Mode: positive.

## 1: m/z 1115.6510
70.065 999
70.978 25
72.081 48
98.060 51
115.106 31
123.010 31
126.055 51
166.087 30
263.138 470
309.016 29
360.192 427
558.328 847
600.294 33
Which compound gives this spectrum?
Composition C58H87N10O12+; not identified further. Class: Polypeptides. Observed at 4.5 min.
Peak formulas, by exact mass: 360.192: C19H26N3O4+; 263.138: C14H19N2O3+; 126.055: C6H8NO2+; 98.060: C5H8NO+; 72.081: C4H10N+; 70.065: C4H8N+

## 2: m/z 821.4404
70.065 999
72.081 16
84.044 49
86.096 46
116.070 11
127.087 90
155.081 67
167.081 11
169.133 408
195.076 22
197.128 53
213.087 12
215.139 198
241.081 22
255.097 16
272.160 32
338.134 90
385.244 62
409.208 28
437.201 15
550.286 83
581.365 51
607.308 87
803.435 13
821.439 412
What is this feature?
Ion C38H61N8O12+, likely [M+H]+ of C38H60N8O12; structure open. Observed at 4.6 min.
Chance of each structure for C38H60N8O12 [M+H]+: CC(C)CC(NC(=O)C(NC(=O)C1CCCN1C(=O)C(CCC(=O)O)NC(=O)C1CCC(=O)N1)C(C)C)C(=O)NCC(=O)N1CCCC1C(=O)NC(C(=O)O)C(C)C (in silico) (0.19); something else (0.81)
Peak formulas, by exact mass: 821.439: C38H61N8O12+ precursor; 607.308: C28H43N6O9+; 338.134: C15H20N3O6+; 215.139: C10H19N2O3+; 197.128: C10H17N2O2+; 169.133: C9H17N2O+; 155.081: C7H11N2O2+; 127.087: C6H11N2O+; 86.096: C5H12N+; 84.044: C4H6NO+; 70.065: C4H8N+

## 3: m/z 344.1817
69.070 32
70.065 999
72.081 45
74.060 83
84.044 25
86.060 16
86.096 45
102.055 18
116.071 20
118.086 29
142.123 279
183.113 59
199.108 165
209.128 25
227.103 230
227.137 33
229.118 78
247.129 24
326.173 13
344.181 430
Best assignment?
Composition C15H26N3O6+; not identified further. Observed at 4.5 min.
Peak formulas, by exact mass: 344.181: C15H26N3O6+ precursor; 229.118: C10H17N2O4+ (C5H9NO2 lost); 227.103: C10H15N2O4+ (C5H11NO2 lost); 199.108: C9H15N2O3+ (C6H11NO3 lost); 183.113: C9H15N2O2+ (C6H11NO4 lost); 142.123: C8H16NO+; 86.096: C5H12N+; 74.060: C3H8NO+; 72.081: C4H10N+; 70.065: C4H8N+

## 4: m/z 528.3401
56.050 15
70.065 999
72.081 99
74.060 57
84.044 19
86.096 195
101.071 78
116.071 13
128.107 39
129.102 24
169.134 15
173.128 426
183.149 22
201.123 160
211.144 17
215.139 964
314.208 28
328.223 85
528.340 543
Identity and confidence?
Ion C25H46N5O7+, likely [M+H]+ of C25H45N5O7; structure open. Observed at 4.4 min.
Peak formulas, by exact mass: 528.340: C25H46N5O7+ precursor; 328.223: C16H30N3O4+; 215.139: C10H19N2O3+; 201.123: C9H17N2O3+; 173.128: C8H17N2O2+; 101.071: C4H9N2O+; 86.096: C5H12N+; 74.060: C3H8NO+; 72.081: C4H10N+; 70.065: C4H8N+

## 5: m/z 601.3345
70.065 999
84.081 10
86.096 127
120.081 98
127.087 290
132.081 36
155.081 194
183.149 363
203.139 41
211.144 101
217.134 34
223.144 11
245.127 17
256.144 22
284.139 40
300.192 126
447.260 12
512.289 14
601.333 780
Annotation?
Composition C30H45N6O7+; not identified further. Class: Polypeptides. Observed at 4.5 min.
Peak formulas, by exact mass: 601.333: C30H45N6O7+ precursor; 300.192: C14H26N3O4+; 284.139: C16H18N3O2+; 211.144: C11H19N2O2+; 203.139: C9H19N2O3+; 183.149: C10H19N2O+; 155.081: C7H11N2O2+; 127.087: C6H11N2O+; 120.081: C8H10N+; 86.096: C5H12N+; 70.065: C4H8N+

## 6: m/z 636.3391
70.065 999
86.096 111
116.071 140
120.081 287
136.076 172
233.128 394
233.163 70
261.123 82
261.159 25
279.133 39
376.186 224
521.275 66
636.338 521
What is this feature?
Ion C34H46N5O7+, likely [M+H]+ of C34H45N5O7; structure open. Observed at 4.5 min.
Chance of each structure for C34H45N5O7 [M+H]+: CCC(C)C(NC(=O)C(N)Cc1ccccc1)C(=O)N1CCCC1C(=O)NC(Cc1ccc(O)cc1)C(=O)N1CCCC1C(=O)O (in silico) (0.07); CC(C)CC(NC(=O)C(N)Cc1ccccc1)C(=O)N1CCCC1C(=O)NC(Cc1ccc(O)cc1)C(=O)N1CCCC1C(=O)O (in silico) (0.03); something else (0.90)
Peak formulas, by exact mass: 636.338: C34H46N5O7+ precursor; 521.275: C29H37N4O5+ (C5H9NO2 lost); 376.186: C19H26N3O5+; 261.123: C14H17N2O3+; 233.128: C13H17N2O2+; 136.076: C8H10NO+; 120.081: C8H10N+; 116.071: C5H10NO2+; 86.096: C5H12N+; 70.065: C4H8N+

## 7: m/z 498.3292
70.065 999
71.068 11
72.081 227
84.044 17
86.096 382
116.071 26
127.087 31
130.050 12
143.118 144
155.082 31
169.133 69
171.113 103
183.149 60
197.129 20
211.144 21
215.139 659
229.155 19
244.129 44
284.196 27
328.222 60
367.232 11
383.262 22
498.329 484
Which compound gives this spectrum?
Ion C24H44N5O6+, likely [M+H]+ of C24H43N5O6; structure open. Observed at 4.4 min.
Peak formulas, by exact mass: 498.329: C24H44N5O6+ precursor; 328.222: C16H30N3O4+ (C8H14N2O2 lost); 244.129: C10H18N3O4+; 215.139: C10H19N2O3+; 183.149: C10H19N2O+; 171.113: C8H15N2O2+; 169.133: C9H17N2O+; 143.118: C7H15N2O+; 86.096: C5H12N+; 72.081: C4H10N+; 70.065: C4H8N+

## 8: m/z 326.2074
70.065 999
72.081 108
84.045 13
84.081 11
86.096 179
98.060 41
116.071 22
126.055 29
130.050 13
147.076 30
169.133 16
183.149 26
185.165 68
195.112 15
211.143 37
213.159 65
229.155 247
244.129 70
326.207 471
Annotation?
Composition C16H28N3O4+; not identified further. Observed at 4.4 min.
Peak formulas, by exact mass: 326.207: C16H28N3O4+ precursor; 244.129: C10H18N3O4+ (C6H10 lost); 229.155: C11H21N2O3+ (C5H7NO lost); 213.159: C11H21N2O2+ (C5H7NO2 lost); 185.165: C10H21N2O+ (C6H7NO3 lost); 98.060: C5H8NO+; 86.096: C5H12N+; 72.081: C4H10N+; 70.065: C4H8N+

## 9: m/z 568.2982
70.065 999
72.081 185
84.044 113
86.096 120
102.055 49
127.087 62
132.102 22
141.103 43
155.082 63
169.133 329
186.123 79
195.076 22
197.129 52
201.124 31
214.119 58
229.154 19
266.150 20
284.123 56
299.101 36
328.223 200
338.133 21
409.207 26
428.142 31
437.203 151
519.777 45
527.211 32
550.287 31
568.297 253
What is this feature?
Ion C26H42N5O9+, likely [M+H]+ of C26H41N5O9; structure open. Observed at 4.4 min.
Chance of each structure for C26H41N5O9 [M+H]+: CC(C)CC(NC(=O)C(NC(=O)C1CCCN1C(=O)C(CCC(=O)O)NC(=O)C1CCC(=O)N1)C(C)C)C(=O)O (in silico) (0.12); something else (0.88)
Peak formulas, by exact mass: 568.297: C26H42N5O9+ precursor; 437.203: C20H29N4O7+ (C6H13NO2 lost); 328.223: C16H30N3O4+; 284.123: C12H18N3O5+; 214.119: C9H16N3O3+; 197.129: C10H17N2O2+; 186.123: C8H16N3O2+; 169.133: C9H17N2O+; 155.082: C7H11N2O2+; 141.103: C7H13N2O+; 127.087: C6H11N2O+; 102.055: C4H8NO2+; 86.096: C5H12N+; 84.044: C4H6NO+; 72.081: C4H10N+; 70.065: C4H8N+

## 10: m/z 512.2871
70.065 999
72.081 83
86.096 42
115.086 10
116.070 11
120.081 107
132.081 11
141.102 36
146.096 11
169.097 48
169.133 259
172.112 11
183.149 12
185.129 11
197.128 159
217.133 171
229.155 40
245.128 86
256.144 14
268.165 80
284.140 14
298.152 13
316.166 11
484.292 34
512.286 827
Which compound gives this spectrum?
Ion C27H38N5O5+, likely [M+H]+ of C27H37N5O5; structure open. Observed at 4.5 min.
Chance of each structure for C27H37N5O5 [M+H]+: CC1NC(=O)C(C(C)C)NC(=O)C2CCCN2C(=O)C(Cc2ccccc2)NC(=O)C2CCCN2C1=O (in silico) (0.15); something else (0.85)
Peak formulas, by exact mass: 512.286: C27H38N5O5+ precursor; 268.165: C13H22N3O3+; 245.128: C14H17N2O2+; 229.155: C11H21N2O3+; 217.133: C13H17N2O+; 197.128: C10H17N2O2+; 169.133: C9H17N2O+; 169.097: C8H13N2O2+; 120.081: C8H10N+; 86.096: C5H12N+; 72.081: C4H10N+; 70.065: C4H8N+

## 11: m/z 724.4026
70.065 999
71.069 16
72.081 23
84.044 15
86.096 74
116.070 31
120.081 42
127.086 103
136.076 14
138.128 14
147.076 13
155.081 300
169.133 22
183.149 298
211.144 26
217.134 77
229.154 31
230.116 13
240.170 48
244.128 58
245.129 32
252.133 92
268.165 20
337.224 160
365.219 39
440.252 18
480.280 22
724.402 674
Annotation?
Composition C37H54N7O8+; not identified further. Class: Polypeptides. Observed at 4.6 min.
Peak formulas, by exact mass: 724.402: C37H54N7O8+ precursor; 337.224: C17H29N4O3+; 252.133: C12H18N3O3+; 240.170: C12H22N3O2+; 217.134: C13H17N2O+; 183.149: C10H19N2O+; 155.081: C7H11N2O2+; 127.086: C6H11N2O+; 120.081: C8H10N+; 86.096: C5H12N+; 70.065: C4H8N+

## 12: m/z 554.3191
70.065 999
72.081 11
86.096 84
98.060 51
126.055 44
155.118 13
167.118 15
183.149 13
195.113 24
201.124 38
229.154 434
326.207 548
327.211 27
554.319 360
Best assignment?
Ion C26H44N5O8+, likely [M+H]+ of C26H43N5O8; structure open. Observed at 4.5 min.
Chance of each structure for C26H43N5O8 [M+H]+: CCC(C)C(NC(=O)C1CCCN1C(=O)C1CCCN1C(=O)C(NC(=O)C(N)CC(=O)O)C(C)CC)C(=O)O (in silico) (0.11); something else (0.89)
Peak formulas, by exact mass: 554.319: C26H44N5O8+ precursor; 326.207: C16H28N3O4+; 229.154: C11H21N2O3+; 126.055: C6H8NO2+; 98.060: C5H8NO+; 86.096: C5H12N+; 70.065: C4H8N+

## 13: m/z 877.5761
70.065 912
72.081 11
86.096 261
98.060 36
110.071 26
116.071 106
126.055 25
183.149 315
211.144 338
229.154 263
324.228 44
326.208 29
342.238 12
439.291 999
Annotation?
Composition C44H77N8O10+; not identified further. Observed at 4.4 min.
Peak formulas, by exact mass: 324.228: C17H30N3O3+; 229.154: C11H21N2O3+; 211.144: C11H19N2O2+; 183.149: C10H19N2O+; 116.071: C5H10NO2+; 86.096: C5H12N+; 70.065: C4H8N+

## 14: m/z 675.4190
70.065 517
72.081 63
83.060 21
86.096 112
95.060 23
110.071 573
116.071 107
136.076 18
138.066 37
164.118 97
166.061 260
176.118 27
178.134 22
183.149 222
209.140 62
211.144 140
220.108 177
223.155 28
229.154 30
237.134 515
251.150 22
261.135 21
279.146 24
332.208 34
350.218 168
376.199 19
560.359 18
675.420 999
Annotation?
Ion C33H55N8O7+, likely [M+H]+ of C33H54N8O7; structure open. Observed at 4.4 min.
Peak formulas, by exact mass: 675.420: C33H55N8O7+ precursor; 332.208: C17H26N5O2+; 237.134: C11H17N4O2+; 229.154: C11H21N2O3+; 223.155: C11H19N4O+; 220.108: C11H14N3O2+; 211.144: C11H19N2O2+; 209.140: C10H17N4O+; 183.149: C10H19N2O+; 176.118: C10H14N3+; 166.061: C7H8N3O2+; 164.118: C9H14N3+; 138.066: C6H8N3O+; 116.071: C5H10NO2+; 110.071: C5H8N3+; 86.096: C5H12N+; 72.081: C4H10N+; 70.065: C4H8N+

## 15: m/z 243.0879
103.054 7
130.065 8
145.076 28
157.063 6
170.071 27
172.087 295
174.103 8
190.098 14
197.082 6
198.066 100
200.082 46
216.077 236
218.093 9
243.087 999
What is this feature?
[M+H]+ of lumichrome (C12H10N4O2); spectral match. Cc1cc2nc3[nH]c(=O)[nH]c(=O)c3nc2cc1C A positional isomer or stereoisomer could give the same spectrum. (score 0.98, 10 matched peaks). Observed at 4.5 min.
Peak formulas, by exact mass: 243.087: C12H11N4O2+ precursor; 216.077: C11H10N3O2+ (HCN lost); 200.082: C11H10N3O+ (HNCO lost); 198.066: C11H8N3O+ (CH3NO lost); 172.087: C10H10N3+ (C2HNO2 lost); 170.071: C10H8N3+ (C2H3NO2 lost); 145.076: C9H9N2+ (C3H2N2O2 lost); 130.065: C9H8N+ (C3H3N3O2 lost); 103.054: C8H7+ (C4H4N4O2 lost)

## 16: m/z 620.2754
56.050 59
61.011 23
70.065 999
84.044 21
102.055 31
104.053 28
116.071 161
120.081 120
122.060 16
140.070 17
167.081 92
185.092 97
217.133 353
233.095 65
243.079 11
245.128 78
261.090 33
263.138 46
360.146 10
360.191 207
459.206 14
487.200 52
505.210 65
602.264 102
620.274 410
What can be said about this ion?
Ion C29H42N5O8S+, likely [M+H]+ of C29H41N5O8S; structure open. Observed at 4.5 min.
Chance of each structure for C29H41N5O8S [M+H]+: CSCCC(NC(=O)C(N)CCC(=O)O)C(=O)N1CCCC1C(=O)NC(Cc1ccccc1)C(=O)N1CCCC1C(=O)O (in silico) (0.23); something else (0.77)
Peak formulas, by exact mass: 620.274: C29H42N5O8S+ precursor; 602.264: C29H40N5O7S+ (H2O lost); 505.210: C24H33N4O6S+ (C5H9NO2 lost); 487.200: C24H31N4O5S+ (C5H11NO3 lost); 263.138: C14H19N2O3+; 245.128: C14H17N2O2+; 217.133: C13H17N2O+; 185.092: C8H13N2O3+; 167.081: C8H11N2O2+; 120.081: C8H10N+; 116.071: C5H10NO2+; 70.065: C4H8N+; 56.050: C3H6N+

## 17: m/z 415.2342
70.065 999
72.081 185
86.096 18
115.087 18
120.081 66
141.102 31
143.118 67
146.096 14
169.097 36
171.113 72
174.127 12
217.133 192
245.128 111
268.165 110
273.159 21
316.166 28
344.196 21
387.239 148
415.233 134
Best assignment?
Ion C22H31N4O4+, likely [M+H]+ of C22H30N4O4; structure open. Observed at 4.5 min.
Chance of each structure for C22H30N4O4 [M+H]+: CC1NC(=O)C(C(C)C)NC(=O)C(Cc2ccccc2)NC(=O)C2CCCN2C1=O (in silico) (0.06); CC1NC(=O)C2CCCN2C(=O)C(Cc2ccccc2)NC(=O)C(C(C)C)NC1=O (in silico) (0.06); something else (0.88)
Peak formulas, by exact mass: 415.233: C22H31N4O4+ precursor; 387.239: C21H31N4O3+ (CO lost); 268.165: C13H22N3O3+ (C9H9NO lost); 245.128: C14H17N2O2+ (C8H14N2O2 lost); 217.133: C13H17N2O+ (C9H14N2O3 lost); 171.113: C8H15N2O2+; 143.118: C7H15N2O+; 120.081: C8H10N+; 72.081: C4H10N+; 70.065: C4H8N+

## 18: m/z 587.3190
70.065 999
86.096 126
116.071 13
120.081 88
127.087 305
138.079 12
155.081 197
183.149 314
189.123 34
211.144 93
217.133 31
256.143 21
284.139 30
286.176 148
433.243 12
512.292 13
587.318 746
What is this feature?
Composition C29H43N6O7+; not identified further. Class: Polypeptides. Observed at 4.5 min.
Peak formulas, by exact mass: 587.318: C29H43N6O7+ precursor; 286.176: C13H24N3O4+; 211.144: C11H19N2O2+; 183.149: C10H19N2O+; 155.081: C7H11N2O2+; 127.087: C6H11N2O+; 120.081: C8H10N+; 86.096: C5H12N+; 70.065: C4H8N+

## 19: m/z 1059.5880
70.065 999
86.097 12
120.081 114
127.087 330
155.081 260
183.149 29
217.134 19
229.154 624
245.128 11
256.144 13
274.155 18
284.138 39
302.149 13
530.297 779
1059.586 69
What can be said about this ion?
Composition C54H79N10O12+; not identified further. Class: Polypeptides. Observed at 4.6 min.
Peak formulas, by exact mass: 1059.586: C54H79N10O12+ precursor; 229.154: C11H21N2O3+; 155.081: C7H11N2O2+; 127.087: C6H11N2O+; 120.081: C8H10N+; 70.065: C4H8N+

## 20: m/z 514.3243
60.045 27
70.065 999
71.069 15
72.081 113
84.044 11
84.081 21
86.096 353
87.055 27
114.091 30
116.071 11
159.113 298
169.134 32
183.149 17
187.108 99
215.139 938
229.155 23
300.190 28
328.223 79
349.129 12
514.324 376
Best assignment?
Ion C24H44N5O7+, likely [M+H]+ of C24H43N5O7; structure open. Observed at 4.4 min.
Peak formulas, by exact mass: 514.324: C24H44N5O7+ precursor; 328.223: C16H30N3O4+ (C8H14N2O3 lost); 215.139: C10H19N2O3+; 187.108: C8H15N2O3+; 159.113: C7H15N2O2+; 86.096: C5H12N+; 72.081: C4H10N+; 70.065: C4H8N+

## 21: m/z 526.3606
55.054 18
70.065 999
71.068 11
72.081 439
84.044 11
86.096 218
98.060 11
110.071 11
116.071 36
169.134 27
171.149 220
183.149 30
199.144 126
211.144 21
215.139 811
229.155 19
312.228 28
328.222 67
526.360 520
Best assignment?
Ion C26H48N5O6+, likely [M+H]+ of C26H47N5O6; structure open. Observed at 4.5 min.
Peak formulas, by exact mass: 526.360: C26H48N5O6+ precursor; 328.222: C16H30N3O4+ (C10H18N2O2 lost); 215.139: C10H19N2O3+; 199.144: C10H19N2O2+; 171.149: C9H19N2O+; 86.096: C5H12N+; 72.081: C4H10N+; 70.065: C4H8N+

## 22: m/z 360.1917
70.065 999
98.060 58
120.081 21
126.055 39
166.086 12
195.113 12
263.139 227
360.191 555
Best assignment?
Composition C19H26N3O4+; not identified further. Observed at 4.5 min.
Peak formulas, by exact mass: 360.191: C19H26N3O4+ precursor; 263.139: C14H19N2O3+ (C5H7NO lost); 98.060: C5H8NO+; 70.065: C4H8N+

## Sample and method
Sample origin: Pseudomonas aeruginosa
MS platform: Q Exactive
Preparation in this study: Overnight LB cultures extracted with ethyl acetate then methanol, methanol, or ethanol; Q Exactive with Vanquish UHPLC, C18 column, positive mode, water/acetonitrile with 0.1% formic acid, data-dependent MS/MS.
Material: culture
Strain: isolate VVP77
Medium: Lysogeny Broth (LB)
Health: cystic fibrosis clinical isolate
Extract: methanol
Study: P aeruginosa specialized metabolome
Tags: cystic fibrosis, pseudomonas
